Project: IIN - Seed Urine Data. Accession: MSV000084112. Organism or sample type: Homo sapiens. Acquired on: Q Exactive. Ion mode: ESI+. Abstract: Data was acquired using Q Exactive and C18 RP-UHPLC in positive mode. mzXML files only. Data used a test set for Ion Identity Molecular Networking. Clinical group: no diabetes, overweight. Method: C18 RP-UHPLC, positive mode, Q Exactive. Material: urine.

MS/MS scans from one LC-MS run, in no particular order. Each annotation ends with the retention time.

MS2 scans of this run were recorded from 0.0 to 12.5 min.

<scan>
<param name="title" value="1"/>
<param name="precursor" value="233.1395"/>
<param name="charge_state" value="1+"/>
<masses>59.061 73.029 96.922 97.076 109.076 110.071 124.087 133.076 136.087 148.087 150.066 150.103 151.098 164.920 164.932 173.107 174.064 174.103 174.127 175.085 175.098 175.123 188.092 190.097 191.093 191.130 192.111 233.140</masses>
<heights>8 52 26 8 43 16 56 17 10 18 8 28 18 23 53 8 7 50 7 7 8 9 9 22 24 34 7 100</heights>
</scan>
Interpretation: The ion is C12H17N4O+. Another ion of the same compound would help confirm this. Confidence 0.90. Elutes at 707 s.
Fragment ions: 233.140 = C12H17N4O+ (precursor); 191.130 = C10H15N4+; 191.093 = C9H11N4O+; 190.097 = C10H12N3O+; 175.123 = C11H15N2+; 175.098 = C9H11N4+; 174.103 = C10H12N3+; 173.107 = C11H13N2+; 151.098 = C7H11N4+; 150.103 = C8H12N3+; 150.066 = C7H8N3O+; 148.087 = C8H10N3+; 136.087 = C7H10N3+; 133.076 = C8H9N2+; 124.087 = C6H10N3+; 110.071 = C5H8N3+; 109.076 = C6H9N2+; 97.076 = C5H9N2+; 59.061 = C2H7N2+

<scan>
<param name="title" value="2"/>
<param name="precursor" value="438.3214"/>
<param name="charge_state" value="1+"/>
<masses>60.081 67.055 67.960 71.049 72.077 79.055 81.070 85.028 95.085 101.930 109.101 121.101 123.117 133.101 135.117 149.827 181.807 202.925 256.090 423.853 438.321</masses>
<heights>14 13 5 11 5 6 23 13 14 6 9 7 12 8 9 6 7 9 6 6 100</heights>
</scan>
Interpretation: acylcarnitine; CAR 18:3;O; C25H43NO5; [M+H]+. Elutes at 337 s.
Fragment ions: 438.321 = C25H44NO5+ (precursor); 135.117 = C10H15+; 133.101 = C10H13+; 123.117 = C9H15+; 121.101 = C9H13+; 109.101 = C8H13+; 95.085 = C7H11+; 85.028 = C4H5O2+; 81.070 = C6H9+; 79.055 = C6H7+; 71.049 = C4H7O+; 67.055 = C5H7+; 60.081 = C3H10N+

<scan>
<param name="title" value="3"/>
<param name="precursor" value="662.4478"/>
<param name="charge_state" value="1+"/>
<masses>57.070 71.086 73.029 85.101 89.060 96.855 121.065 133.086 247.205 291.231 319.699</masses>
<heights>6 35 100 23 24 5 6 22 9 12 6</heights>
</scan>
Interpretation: C34H64NO11+; most likely C34H60O11 as [M+NH4]+. No structure assigned. Class: Benzene and substituted derivatives. Confidence 0.91. Elutes at 430 s.
Fragment ions: 291.231 = C19H31O2+; 247.205 = C17H27O+; 133.086 = C6H13O3+; 121.065 = C8H9O+; 89.060 = C4H9O2+; 85.101 = C6H13+; 73.029 = C3H5O2+; 71.086 = C5H11+; 57.070 = C4H9+
Chance of each structure for C34H60O11 [M+NH4]+: CCCCCCCCCc1ccc(OCCOCCOCCOCCOCCOCCOCCOCCOCCOC=O)cc1 (in silico) 14%; CCCCCCCCCc1ccc(OCCOCCOCCOCCOCCOCCOCCOCCOCCC(=O)O)cc1 13%; CCCCCCCCCc1ccc(OCCOCCOCCOCCOCCOCCOCCOCCOCC(=O)OC)cc1 5%; something else 68%

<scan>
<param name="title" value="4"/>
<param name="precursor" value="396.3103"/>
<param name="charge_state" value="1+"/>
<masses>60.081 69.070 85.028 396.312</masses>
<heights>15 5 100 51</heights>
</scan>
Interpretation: The ion is C23H42NO4+. Confidence 1.00. Elutes at 346 s.
Fragment ions: 396.312 = C23H42NO4+ (precursor); 85.028 = C4H5O2+; 69.070 = C5H9+; 60.081 = C3H10N+

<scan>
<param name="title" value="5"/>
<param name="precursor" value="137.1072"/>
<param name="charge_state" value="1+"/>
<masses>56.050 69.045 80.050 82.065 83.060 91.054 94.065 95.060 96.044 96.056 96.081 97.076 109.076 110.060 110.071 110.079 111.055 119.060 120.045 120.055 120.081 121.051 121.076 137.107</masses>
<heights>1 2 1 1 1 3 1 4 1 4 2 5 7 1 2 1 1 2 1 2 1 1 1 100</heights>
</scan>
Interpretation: The ion is C8H13N2+. Confidence 1.00. Elutes at 708 s.
Fragment ions: 137.107 = C8H13N2+ (precursor); 121.076 = C7H9N2+; 120.081 = C8H10N+; 109.076 = C6H9N2+; 97.076 = C5H9N2+; 96.081 = C6H10N+; 95.060 = C5H7N2+; 94.065 = C6H8N+; 91.054 = C7H7+; 83.060 = C4H7N2+; 82.065 = C5H8N+; 80.050 = C5H6N+; 69.045 = C3H5N2+; 56.050 = C3H6N+

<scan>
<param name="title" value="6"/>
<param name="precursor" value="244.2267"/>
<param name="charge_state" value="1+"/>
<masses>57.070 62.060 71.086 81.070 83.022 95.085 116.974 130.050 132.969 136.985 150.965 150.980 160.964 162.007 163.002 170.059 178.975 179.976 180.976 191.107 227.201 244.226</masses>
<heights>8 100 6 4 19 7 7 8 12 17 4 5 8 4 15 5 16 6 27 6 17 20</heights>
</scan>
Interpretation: Fragments are those of a N-acylethanolamine. Mass fits NAE 12:0, C14H29NO2, as [M+H]+. Branching and the place of the chain on the backbone are not determined. Elutes at 339 s.
Fragment ions: 244.226 = C14H30NO2+ (precursor); 227.201 = C14H27O2+; 95.085 = C7H11+; 81.070 = C6H9+; 71.086 = C5H11+; 62.060 = C2H8NO+; 57.070 = C4H9+

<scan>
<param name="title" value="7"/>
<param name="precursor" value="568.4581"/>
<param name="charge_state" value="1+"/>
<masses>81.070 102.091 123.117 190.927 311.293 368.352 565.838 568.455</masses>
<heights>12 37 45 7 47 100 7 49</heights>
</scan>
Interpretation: C33H62NO6+; most likely C33H61NO6 as [M+H]+. No structure assigned. Confidence 0.97. Elutes at 448 s.
Fragment ions: 568.455 = C33H62NO6+ (precursor); 368.352 = C23H46NO2+; 123.117 = C9H15+; 102.091 = C5H12NO+; 81.070 = C6H9+
Chance of each structure for C33H61NO6 [M+H]+: CCCCCCCCCCCCCCCCCC(=O)OCCN1C(C)(C)CC(OC(=O)CCC(=O)O)CC1(C)C (in silico) 22%; something else 78%

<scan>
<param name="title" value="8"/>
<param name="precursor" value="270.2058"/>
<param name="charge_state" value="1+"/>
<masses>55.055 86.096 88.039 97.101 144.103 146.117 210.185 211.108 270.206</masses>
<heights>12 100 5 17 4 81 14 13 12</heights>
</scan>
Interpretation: The ion is C15H28NO3+. Confidence 1.00. Elutes at 334 s.
Fragment ions: 270.206 = C15H28NO3+ (precursor); 210.185 = C13H24NO+; 146.117 = C7H16NO2+; 144.103 = C7H14NO2+; 97.101 = C7H13+; 88.039 = C3H6NO2+; 86.096 = C5H12N+; 55.055 = C4H7+
Chance of each structure for C15H27NO3 [M+H]+: methyl (2R)-4-methyl-2-[[(E)-oct-2-enoyl]amino]pentanoate, CCCCCC=CC(=O)NC(CC(C)C)C(=O)OC 10%; something else 90%
